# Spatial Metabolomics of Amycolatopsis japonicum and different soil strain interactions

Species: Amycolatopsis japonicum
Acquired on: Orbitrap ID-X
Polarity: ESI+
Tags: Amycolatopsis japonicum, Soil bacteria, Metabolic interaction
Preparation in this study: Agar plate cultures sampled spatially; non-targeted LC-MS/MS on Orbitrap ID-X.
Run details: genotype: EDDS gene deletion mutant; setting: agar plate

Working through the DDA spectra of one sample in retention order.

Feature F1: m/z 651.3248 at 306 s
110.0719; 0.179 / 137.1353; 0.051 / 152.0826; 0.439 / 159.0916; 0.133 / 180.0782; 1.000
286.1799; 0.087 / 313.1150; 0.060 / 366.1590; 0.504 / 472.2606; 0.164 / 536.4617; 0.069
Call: Unassigned.

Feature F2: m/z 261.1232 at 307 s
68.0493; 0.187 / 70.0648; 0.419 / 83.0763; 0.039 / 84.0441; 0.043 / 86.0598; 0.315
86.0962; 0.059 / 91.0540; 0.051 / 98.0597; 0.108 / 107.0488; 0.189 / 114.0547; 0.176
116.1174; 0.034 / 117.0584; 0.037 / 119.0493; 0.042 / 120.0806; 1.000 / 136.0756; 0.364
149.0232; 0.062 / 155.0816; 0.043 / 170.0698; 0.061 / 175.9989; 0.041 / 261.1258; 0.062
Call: C14H17N2O3+; most likely C14H16N2O3 as [M+H]+. No structure assigned. Class: Carboxylic acids and derivatives. Estimated probability 0.94.
Assigned peaks: 68.0493: C4H6N+; 70.0648: C4H8N+; 84.0441: C4H6NO+; 86.0598: C4H8NO+; 86.0962: C5H12N+; 91.0540: C7H7+; 98.0597: C5H8NO+; 107.0488: C7H7O+; 114.0547: C5H8NO2+; 119.0493: C8H7O+; 120.0806: C8H10N+; 136.0756: C8H10NO+; 149.0232: C8H5O3+; 155.0816: C7H11N2O2+; 261.1258: precursor
Possible structures for C14H16N2O3 [M+H]+ (probability): cyclo(Phe-4-Hyp), O=C1C(Cc2ccccc2)N=C(O)C2CC(O)CN12: 0.30; cyclo(tyrosyl-prolyl), O=C1NC(Cc2ccc(O)cc2)C(=O)N2CCCC12: 0.27; cyclo(-L-Phe-D-6-Hyp), O=C1C(Cc2ccccc2)N=C(O)C2(O)CCCN12: 0.09; O=C1NC(Cc2ccccc2)C(=O)N2CCC(O)C12: 0.03; something else: 0.31

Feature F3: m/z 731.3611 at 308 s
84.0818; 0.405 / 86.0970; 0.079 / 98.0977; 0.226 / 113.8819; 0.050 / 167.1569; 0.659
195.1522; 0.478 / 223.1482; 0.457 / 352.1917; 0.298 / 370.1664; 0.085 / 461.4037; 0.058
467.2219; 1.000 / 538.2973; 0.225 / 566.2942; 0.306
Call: Unknown.

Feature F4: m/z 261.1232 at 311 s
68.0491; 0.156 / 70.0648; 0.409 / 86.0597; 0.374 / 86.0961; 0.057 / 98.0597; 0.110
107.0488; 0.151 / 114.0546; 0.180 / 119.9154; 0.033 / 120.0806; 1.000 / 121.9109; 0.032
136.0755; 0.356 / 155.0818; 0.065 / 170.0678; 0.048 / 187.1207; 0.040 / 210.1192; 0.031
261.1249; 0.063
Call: The ion is C14H17N2O3+. Class: Carboxylic acids and derivatives. Estimated probability 1.00.
Assigned peaks: 68.0491: C4H6N+; 70.0648: C4H8N+; 86.0597: C4H8NO+; 86.0961: C5H12N+; 98.0597: C5H8NO+; 107.0488: C7H7O+; 114.0546: C5H8NO2+; 120.0806: C8H10N+; 136.0755: C8H10NO+; 155.0818: C7H11N2O2+; 261.1249: precursor

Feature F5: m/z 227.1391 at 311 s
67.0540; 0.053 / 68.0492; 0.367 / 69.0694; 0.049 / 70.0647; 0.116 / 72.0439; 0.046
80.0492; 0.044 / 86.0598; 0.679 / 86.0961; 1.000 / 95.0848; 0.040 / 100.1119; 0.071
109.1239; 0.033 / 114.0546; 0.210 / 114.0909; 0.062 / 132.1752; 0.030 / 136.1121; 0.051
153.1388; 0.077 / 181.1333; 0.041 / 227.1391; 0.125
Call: [M+H]+ of C11H18N2O3. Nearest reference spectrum cyclo(L-Leu-L-4-Hyp), CC(C)CC1NC(=O)C2CC(O)CN2C1=O; the fit is partial, so an isomer is as likely. Compound class: Organic acids and derivatives > Carboxylic acids and derivatives.
Assigned peaks: 67.0540: C5H7+; 68.0492: C4H6N+; 69.0694: C5H9+; 70.0647: C4H8N+; 72.0439: C3H6NO+; 80.0492: C5H6N+; 86.0598: C4H8NO+; 86.0961: C5H12N+; 114.0546: C5H8NO2+; 114.0909: C6H12NO+; 136.1121: C9H14N+ loss of C2H5NO3; 153.1388: C9H17N2+ loss of C2H2O3; 181.1333: C10H17N2O+ loss of CH2O2; 227.1391: precursor

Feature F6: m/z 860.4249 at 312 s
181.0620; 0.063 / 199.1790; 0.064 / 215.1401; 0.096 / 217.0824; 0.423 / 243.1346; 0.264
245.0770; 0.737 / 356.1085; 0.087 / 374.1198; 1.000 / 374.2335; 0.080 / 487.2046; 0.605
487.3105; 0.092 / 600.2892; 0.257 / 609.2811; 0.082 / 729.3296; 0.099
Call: Unknown.

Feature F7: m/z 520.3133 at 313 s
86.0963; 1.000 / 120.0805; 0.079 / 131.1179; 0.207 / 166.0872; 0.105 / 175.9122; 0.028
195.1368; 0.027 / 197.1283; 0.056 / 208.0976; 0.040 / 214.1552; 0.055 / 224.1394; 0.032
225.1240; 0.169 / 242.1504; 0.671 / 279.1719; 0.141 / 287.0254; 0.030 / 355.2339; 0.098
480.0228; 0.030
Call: C26H42N5O6+; most likely C26H41N5O6 as [M+H]+. No structure assigned. Class: Polypeptides. Estimated probability 1.00.
Assigned peaks: 86.0963: C5H12N+; 120.0805: C8H10N+; 131.1179: C6H15N2O+; 197.1283: C10H17N2O2+; 214.1552: C10H20N3O2+; 225.1240: C11H17N2O3+; 242.1504: C11H20N3O3+; 279.1719: C18H21N3+•; 355.2339: C17H31N4O4+
Possible structures for C26H41N5O6 [M+H]+ (probability): CC(C)CC(N)C(=O)NC(CCC(N)=O)C(=O)NC(CC(C)C)C(=O)NC(Cc1ccccc1)C(=O)O (in silico): 0.09; CCC(C)C(NC(=O)C(CCC(N)=O)NC(=O)C(N)CC(C)C)C(=O)NC(Cc1ccccc1)C(=O)O (in silico): 0.03; something else: 0.88

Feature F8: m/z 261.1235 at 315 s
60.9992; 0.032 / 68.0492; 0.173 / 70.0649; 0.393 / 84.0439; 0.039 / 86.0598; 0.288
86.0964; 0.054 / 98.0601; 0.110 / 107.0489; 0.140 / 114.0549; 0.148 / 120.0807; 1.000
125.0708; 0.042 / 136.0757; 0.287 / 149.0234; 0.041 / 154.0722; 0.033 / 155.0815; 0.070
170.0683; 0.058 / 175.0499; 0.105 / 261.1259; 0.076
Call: The ion is C14H17N2O3+. Class: Carboxylic acids and derivatives. Estimated probability 1.00.
Assigned peaks: 68.0492: C4H6N+; 70.0649: C4H8N+; 86.0598: C4H8NO+; 86.0964: C5H12N+; 98.0601: C5H8NO+; 107.0489: C7H7O+; 114.0549: C5H8NO2+; 120.0807: C8H10N+; 125.0708: C6H9N2O+; 136.0757: C8H10NO+; 149.0234: C8H5O3+; 155.0815: C7H11N2O2+; 175.0499: C9H7N2O2+ loss of C5H10O; 261.1259: precursor

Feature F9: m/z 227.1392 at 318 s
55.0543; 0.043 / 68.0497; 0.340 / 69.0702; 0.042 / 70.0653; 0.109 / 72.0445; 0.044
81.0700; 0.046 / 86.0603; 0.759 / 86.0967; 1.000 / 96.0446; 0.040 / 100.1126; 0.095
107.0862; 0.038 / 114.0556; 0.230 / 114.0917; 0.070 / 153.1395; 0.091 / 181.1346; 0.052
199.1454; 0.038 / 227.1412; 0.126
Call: C11H18N2O3, [M+H]+: cyclo(L-Leu-L-4-Hyp) or an isomer (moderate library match). O=C1NC(CC(C)C)C(=O)N2CC(O)CC12. Compound class: Organic acids and derivatives > Carboxylic acids and derivatives.
Assigned peaks: 68.0497: C4H6N+; 86.0603: C4H8NO+; 86.0967: C5H12N+; 114.0556: C5H8NO2+; 114.0917: C6H12NO+; 227.1412: precursor

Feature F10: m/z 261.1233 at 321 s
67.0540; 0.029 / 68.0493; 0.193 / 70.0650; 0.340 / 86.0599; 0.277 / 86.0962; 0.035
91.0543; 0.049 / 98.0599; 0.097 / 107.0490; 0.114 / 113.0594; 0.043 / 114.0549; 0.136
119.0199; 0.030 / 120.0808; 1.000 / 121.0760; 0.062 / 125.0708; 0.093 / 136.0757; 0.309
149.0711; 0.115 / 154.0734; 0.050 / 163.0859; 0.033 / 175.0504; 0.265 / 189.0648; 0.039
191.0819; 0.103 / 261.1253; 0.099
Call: C14H17N2O3+; most likely C14H16N2O3 as [M+H]+. No structure assigned. Class: Carboxylic acids and derivatives. Estimated probability 0.91.
Assigned peaks: 68.0493: C4H6N+; 70.0650: C4H8N+; 86.0599: C4H8NO+; 91.0543: C7H7+; 98.0599: C5H8NO+; 107.0490: C7H7O+; 113.0594: C6H9O2+; 114.0549: C5H8NO2+; 120.0808: C8H10N+; 121.0760: C7H9N2+; 125.0708: C6H9N2O+; 136.0757: C8H10NO+; 149.0711: C8H9N2O+; 175.0504: C9H7N2O2+ loss of C5H10O; 191.0819: C10H11N2O2+ loss of C4H6O; 261.1253: precursor
Possible structures for C14H16N2O3 [M+H]+ (probability): cyclo(Phe-4-Hyp), O=C1C(Cc2ccccc2)N=C(O)C2CC(O)CN12: 0.30; cyclo(tyrosyl-prolyl), O=C1NC(Cc2ccc(O)cc2)C(=O)N2CCCC12: 0.27; cyclo(-L-Phe-D-6-Hyp), O=C1C(Cc2ccccc2)N=C(O)C2(O)CCCN12: 0.09; O=C1NC(Cc2ccccc2)C(=O)N2CCC(O)C12: 0.03; something else: 0.31

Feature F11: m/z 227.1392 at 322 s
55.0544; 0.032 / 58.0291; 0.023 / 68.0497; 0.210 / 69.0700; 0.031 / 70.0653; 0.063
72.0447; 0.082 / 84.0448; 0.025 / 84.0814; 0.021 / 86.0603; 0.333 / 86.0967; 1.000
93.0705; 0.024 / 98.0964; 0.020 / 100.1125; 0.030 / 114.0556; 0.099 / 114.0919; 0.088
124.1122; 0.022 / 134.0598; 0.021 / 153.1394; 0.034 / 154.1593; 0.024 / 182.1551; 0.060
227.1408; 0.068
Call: Tentative: cyclo(L-Leu-L-4-Hyp) (C11H18N2O3, [M+H]+), CC(C)CC1NC(=O)C2CC(O)CN2C1=O, or a close isomer. (Organic acids and derivatives > Carboxylic acids and derivatives).
Assigned peaks: 68.0497: C4H6N+; 86.0603: C4H8NO+; 86.0967: C5H12N+; 114.0556: C5H8NO2+; 114.0919: C6H12NO+; 227.1408: precursor

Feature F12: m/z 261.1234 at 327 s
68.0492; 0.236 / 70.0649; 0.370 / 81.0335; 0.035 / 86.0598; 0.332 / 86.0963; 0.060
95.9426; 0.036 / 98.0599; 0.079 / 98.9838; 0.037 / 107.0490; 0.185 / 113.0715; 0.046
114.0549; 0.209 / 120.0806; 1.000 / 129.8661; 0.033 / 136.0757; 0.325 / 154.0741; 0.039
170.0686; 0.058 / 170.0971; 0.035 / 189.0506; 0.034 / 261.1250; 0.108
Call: The ion is C14H17N2O3+. Class: Carboxylic acids and derivatives. Estimated probability 1.00.
Assigned peaks: 68.0492: C4H6N+; 70.0649: C4H8N+; 86.0598: C4H8NO+; 86.0963: C5H12N+; 98.0599: C5H8NO+; 107.0490: C7H7O+; 113.0715: C5H9N2O+; 114.0549: C5H8NO2+; 120.0806: C8H10N+; 136.0757: C8H10NO+; 261.1250: precursor

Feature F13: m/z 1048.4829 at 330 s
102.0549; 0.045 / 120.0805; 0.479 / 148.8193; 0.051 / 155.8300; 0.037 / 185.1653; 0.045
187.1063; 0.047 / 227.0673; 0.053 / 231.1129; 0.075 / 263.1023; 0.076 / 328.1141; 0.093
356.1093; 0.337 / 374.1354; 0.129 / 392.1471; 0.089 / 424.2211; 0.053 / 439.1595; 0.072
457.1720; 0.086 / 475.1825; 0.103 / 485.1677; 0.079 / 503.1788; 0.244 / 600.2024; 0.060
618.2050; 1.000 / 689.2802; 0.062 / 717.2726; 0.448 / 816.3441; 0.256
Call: Not annotated.

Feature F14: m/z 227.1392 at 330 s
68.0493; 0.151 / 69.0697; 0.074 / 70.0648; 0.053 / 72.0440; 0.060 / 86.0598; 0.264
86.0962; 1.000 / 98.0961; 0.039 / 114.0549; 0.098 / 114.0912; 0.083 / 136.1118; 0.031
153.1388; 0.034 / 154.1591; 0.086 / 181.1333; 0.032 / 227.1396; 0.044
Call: Level 3: C11H18N2O3 | [M+H]+ | cyclo(L-Leu-L-4-Hyp) or isomer | CC(C)CC1NC(=O)C2CC(O)CN2C1=O. Belongs to Organic acids and derivatives / Carboxylic acids and derivatives.
Assigned peaks: 68.0493: C4H6N+; 86.0598: C4H8NO+; 86.0962: C5H12N+; 114.0549: C5H8NO2+; 114.0912: C6H12NO+; 136.1118: C9H14N+ loss of C2H5NO3; 153.1388: C9H17N2+ loss of C2H2O3; 181.1333: C10H17N2O+ loss of CH2O2; 227.1396: precursor

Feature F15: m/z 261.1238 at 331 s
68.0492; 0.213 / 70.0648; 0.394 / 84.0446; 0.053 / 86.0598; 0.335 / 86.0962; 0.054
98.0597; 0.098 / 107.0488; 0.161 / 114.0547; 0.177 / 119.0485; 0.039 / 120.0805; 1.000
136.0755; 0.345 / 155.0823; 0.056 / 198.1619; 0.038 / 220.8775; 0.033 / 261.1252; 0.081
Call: The ion is C14H17N2O3+. Class: Carboxylic acids and derivatives. Estimated probability 1.00.
Assigned peaks: 68.0492: C4H6N+; 70.0648: C4H8N+; 84.0446: C4H6NO+; 86.0598: C4H8NO+; 86.0962: C5H12N+; 98.0597: C5H8NO+; 107.0488: C7H7O+; 114.0547: C5H8NO2+; 120.0805: C8H10N+; 136.0755: C8H10NO+; 155.0823: C7H11N2O2+; 261.1252: precursor

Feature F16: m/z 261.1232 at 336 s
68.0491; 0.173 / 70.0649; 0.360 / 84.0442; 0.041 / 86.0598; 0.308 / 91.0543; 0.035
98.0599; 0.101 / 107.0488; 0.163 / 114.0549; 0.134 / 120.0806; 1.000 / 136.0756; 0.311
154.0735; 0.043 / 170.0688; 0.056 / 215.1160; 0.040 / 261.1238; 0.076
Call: C14H17N2O3+; most likely C14H16N2O3 as [M+H]+. No structure assigned. Class: Carboxylic acids and derivatives. Estimated probability 0.94.
Assigned peaks: 68.0491: C4H6N+; 70.0649: C4H8N+; 84.0442: C4H6NO+; 86.0598: C4H8NO+; 98.0599: C5H8NO+; 107.0488: C7H7O+; 114.0549: C5H8NO2+; 120.0806: C8H10N+; 136.0756: C8H10NO+; 261.1238: precursor
Possible structures for C14H16N2O3 [M+H]+ (probability): cyclo(Phe-4-Hyp), O=C1C(Cc2ccccc2)N=C(O)C2CC(O)CN12: 0.30; cyclo(tyrosyl-prolyl), O=C1NC(Cc2ccc(O)cc2)C(=O)N2CCCC12: 0.27; cyclo(-L-Phe-D-6-Hyp), O=C1C(Cc2ccccc2)N=C(O)C2(O)CCCN12: 0.09; O=C1NC(Cc2ccccc2)C(=O)N2CCC(O)C12: 0.03; something else: 0.31

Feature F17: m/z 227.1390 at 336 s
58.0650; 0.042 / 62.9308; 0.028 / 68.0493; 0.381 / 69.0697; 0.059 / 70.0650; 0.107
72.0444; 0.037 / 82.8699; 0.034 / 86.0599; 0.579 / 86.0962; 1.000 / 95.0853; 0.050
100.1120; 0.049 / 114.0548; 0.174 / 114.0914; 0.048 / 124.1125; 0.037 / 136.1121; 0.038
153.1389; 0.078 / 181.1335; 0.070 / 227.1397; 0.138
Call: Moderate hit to cyclo(L-Leu-L-4-Hyp), CC(C)CC1NC(=O)C2CC(O)CN2C1=O; C11H18N2O3 as [M+H]+. The formula is firmer than the structure. Class: Carboxylic acids and derivatives.
Assigned peaks: 68.0493: C4H6N+; 86.0599: C4H8NO+; 86.0962: C5H12N+; 114.0548: C5H8NO2+; 114.0914: C6H12NO+; 136.1121: C9H14N+ loss of C2H5NO3; 153.1389: C9H17N2+ loss of C2H2O3; 181.1335: C10H17N2O+ loss of CH2O2; 227.1397: precursor

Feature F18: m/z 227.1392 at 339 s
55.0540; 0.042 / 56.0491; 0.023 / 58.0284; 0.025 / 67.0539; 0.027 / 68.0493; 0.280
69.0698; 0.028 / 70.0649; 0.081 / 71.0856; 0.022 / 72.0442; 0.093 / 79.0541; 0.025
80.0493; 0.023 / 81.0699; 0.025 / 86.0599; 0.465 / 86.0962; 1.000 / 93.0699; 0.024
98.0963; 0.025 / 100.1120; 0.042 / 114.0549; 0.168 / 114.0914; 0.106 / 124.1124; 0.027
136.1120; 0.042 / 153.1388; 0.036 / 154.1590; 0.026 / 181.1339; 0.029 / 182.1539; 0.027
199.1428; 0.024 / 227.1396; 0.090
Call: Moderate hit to cyclo(L-Leu-L-4-Hyp), CC(C)CC1NC(=O)C2CC(O)CN2C1=O; C11H18N2O3 as [M+H]+. The formula is firmer than the structure. Belongs to Organic acids and derivatives > Carboxylic acids and derivatives.
Assigned peaks: 67.0539: C5H7+; 68.0493: C4H6N+; 69.0698: C5H9+; 70.0649: C4H8N+; 72.0442: C3H6NO+; 80.0493: C5H6N+; 81.0699: C6H9+; 86.0599: C4H8NO+; 86.0962: C5H12N+; 93.0699: C7H9+; 114.0549: C5H8NO2+; 114.0914: C6H12NO+; 124.1124: C8H14N+; 136.1120: C9H14N+ loss of C2H5NO3; 153.1388: C9H17N2+ loss of C2H2O3; 181.1339: C10H17N2O+ loss of CH2O2; 227.1396: precursor

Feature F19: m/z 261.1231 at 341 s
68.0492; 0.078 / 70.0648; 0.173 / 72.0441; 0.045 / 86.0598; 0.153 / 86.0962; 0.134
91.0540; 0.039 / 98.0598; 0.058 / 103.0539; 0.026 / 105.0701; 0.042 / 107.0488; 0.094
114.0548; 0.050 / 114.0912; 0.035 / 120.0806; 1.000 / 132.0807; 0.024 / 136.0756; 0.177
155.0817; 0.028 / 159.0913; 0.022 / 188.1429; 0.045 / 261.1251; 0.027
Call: C14H17N2O3+; most likely C14H16N2O3 as [M+H]+. No structure assigned. Class: Carboxylic acids and derivatives. Estimated probability 0.92.
Assigned peaks: 68.0492: C4H6N+; 70.0648: C4H8N+; 72.0441: C3H6NO+; 86.0598: C4H8NO+; 86.0962: C5H12N+; 98.0598: C5H8NO+; 105.0701: C8H9+; 107.0488: C7H7O+; 114.0548: C5H8NO2+; 120.0806: C8H10N+; 136.0756: C8H10NO+; 261.1251: precursor
Possible structures for C14H16N2O3 [M+H]+ (probability): cyclo(Phe-4-Hyp), O=C1C(Cc2ccccc2)N=C(O)C2CC(O)CN12: 0.30; cyclo(tyrosyl-prolyl), O=C1NC(Cc2ccc(O)cc2)C(=O)N2CCCC12: 0.27; cyclo(-L-Phe-D-6-Hyp), O=C1C(Cc2ccccc2)N=C(O)C2(O)CCCN12: 0.09; O=C1NC(Cc2ccccc2)C(=O)N2CCC(O)C12: 0.03; something else: 0.31

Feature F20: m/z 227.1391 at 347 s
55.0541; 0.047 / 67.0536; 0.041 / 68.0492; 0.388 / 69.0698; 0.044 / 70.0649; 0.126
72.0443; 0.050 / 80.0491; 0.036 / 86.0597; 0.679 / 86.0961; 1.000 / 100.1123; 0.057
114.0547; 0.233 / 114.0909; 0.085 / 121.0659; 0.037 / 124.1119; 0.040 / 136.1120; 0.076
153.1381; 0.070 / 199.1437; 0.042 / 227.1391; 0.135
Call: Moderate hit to cyclo(L-Leu-L-4-Hyp), CC(C)CC1NC(=O)C2CC(O)CN2C1=O; C11H18N2O3 as [M+H]+. The formula is firmer than the structure. Belongs to Organic acids and derivatives / Carboxylic acids and derivatives.
Assigned peaks: 67.0536: C5H7+; 68.0492: C4H6N+; 69.0698: C5H9+; 70.0649: C4H8N+; 72.0443: C3H6NO+; 80.0491: C5H6N+; 86.0597: C4H8NO+; 86.0961: C5H12N+; 114.0547: C5H8NO2+; 114.0909: C6H12NO+; 124.1119: C8H14N+; 136.1120: C9H14N+ loss of C2H5NO3; 153.1381: C9H17N2+ loss of C2H2O3; 199.1437: C10H19N2O2+ loss of CO; 227.1391: precursor

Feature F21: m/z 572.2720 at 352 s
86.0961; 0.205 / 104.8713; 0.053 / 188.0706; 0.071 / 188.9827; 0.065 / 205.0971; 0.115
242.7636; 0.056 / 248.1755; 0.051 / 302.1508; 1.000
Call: Not annotated.

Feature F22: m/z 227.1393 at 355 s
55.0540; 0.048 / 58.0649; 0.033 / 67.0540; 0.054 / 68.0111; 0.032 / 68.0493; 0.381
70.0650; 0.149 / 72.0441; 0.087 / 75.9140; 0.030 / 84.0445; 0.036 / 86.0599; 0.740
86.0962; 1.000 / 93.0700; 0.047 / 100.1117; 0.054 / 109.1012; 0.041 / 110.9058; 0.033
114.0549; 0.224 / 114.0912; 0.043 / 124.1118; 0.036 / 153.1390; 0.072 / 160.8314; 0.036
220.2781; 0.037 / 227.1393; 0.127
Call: [M+H]+ of C11H18N2O3. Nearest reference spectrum cyclo(L-Leu-L-4-Hyp), CC(C)CC1NC(=O)C2CC(O)CN2C1=O; the fit is partial, so an isomer is as likely. Compound class: Organic acids and derivatives > Carboxylic acids and derivatives.
Assigned peaks: 58.0649: C3H8N+; 67.0540: C5H7+; 68.0493: C4H6N+; 70.0650: C4H8N+; 72.0441: C3H6NO+; 86.0599: C4H8NO+; 86.0962: C5H12N+; 93.0700: C7H9+; 114.0549: C5H8NO2+; 114.0912: C6H12NO+; 124.1118: C8H14N+; 153.1390: C9H17N2+ loss of C2H2O3; 227.1393: precursor
